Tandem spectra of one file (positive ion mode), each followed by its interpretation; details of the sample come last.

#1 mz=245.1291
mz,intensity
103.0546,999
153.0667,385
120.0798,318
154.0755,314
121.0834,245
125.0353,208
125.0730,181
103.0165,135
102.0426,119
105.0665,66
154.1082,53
Ion formula C14H17N2O2+; adduct and structure open. Likely class: Carboxylic acids and derivatives. Confidence 1.00. tR 116 s.
Peaks: 153.0667 = C7H9N2O2+ (C7H8 lost); 125.0353 = C5H5N2O2+ (C9H12 lost); 120.0798 = C8H10N+ (C6H7NO2 lost); 105.0665 = C3H9N2O2+ (C11H8 lost); 103.0546 = C8H7+ (C6H10N2O2 lost)

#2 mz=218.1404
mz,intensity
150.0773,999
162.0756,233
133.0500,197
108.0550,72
Likely formula C11H15N5 ([M+H]+, ion C11H16N5+). Confidence 0.96. tR 120 s.
Structure candidates for C11H15N5 [M+H]+, most likely first: 0.50 9-methyl-N-(3-methylbut-2-enyl)purin-6-amine, CC(C)=CCNc1ncnc2c1ncn2C; 0.07 CC(C)=CCNc1ncnc2c1cnn2C; 0.07 7-methyl-N-(3-methylbut-2-enyl)purin-6-amine, CC(C)=CCNc1ncnc2ncn(C)c12; 0.36 other
Peaks: 150.0773 = C6H8N5+ (C5H8 lost); 133.0500 = C6H5N4+ (C5H11N lost); 108.0550 = C5H6N3+ (C6H10N2 lost)

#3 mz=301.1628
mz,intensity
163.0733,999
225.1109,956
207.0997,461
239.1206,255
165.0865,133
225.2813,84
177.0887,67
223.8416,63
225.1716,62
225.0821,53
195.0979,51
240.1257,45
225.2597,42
Likely formula C11H20N6O4 ([M+H]+, ion C11H21N6O4+). Confidence 0.91. tR 125 s.
Structure candidates, most likely first: 0.18 COCNc1nc(N(CO)COC)nc(N(CO)COC)n1 as [M+H-H2O]+; 0.07 COCNc1nc(NC(C)=O)nc(N(COC)COC)n1 as [M+H]+; 0.06 COCN(CO)c1nc(NCO)nc(N(COC)COC)n1 as [M+H-H2O]+; 0.04 COCNc1nc(N(C)COC)nc(N(C=O)COC)n1 as [M+H]+; 0.65 other
Peaks: 225.1109 = C10H15N3O3+•; 195.0979 = C7H11N6O+ (C4H10O3 lost); 165.0865 = C5H13N2O4+ (C6H8N4 lost); 163.0733 = C6H7N6+ (C5H14O4 lost)

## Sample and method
Sample origin: Salinispora vitiensis
Mass spectrometer: 6520 Quadrupole Time-of-Flight LC/MS
Preparation in this study: Cultures grown in A1 medium, extracted with ethyl acetate at day 7 and 12; LC-MS on an Agilent 6520 Q-TOF, positive ionization.
Study design: Twenty-one Salinispora strains were grown in A1 medium in triplicate and extracted with ethyl acetate after 7 and 12 days of culture. The study profiles chemical diversity (chemotyping) across species and strains, with medium blanks as controls.
Strain: CNS_801
Extract: ethyl acetate
Medium: A1 medium
Setting: isolation site: Fiji
Time: day 7
Data set: Salinispora chemotyping project
Tags: salinispora
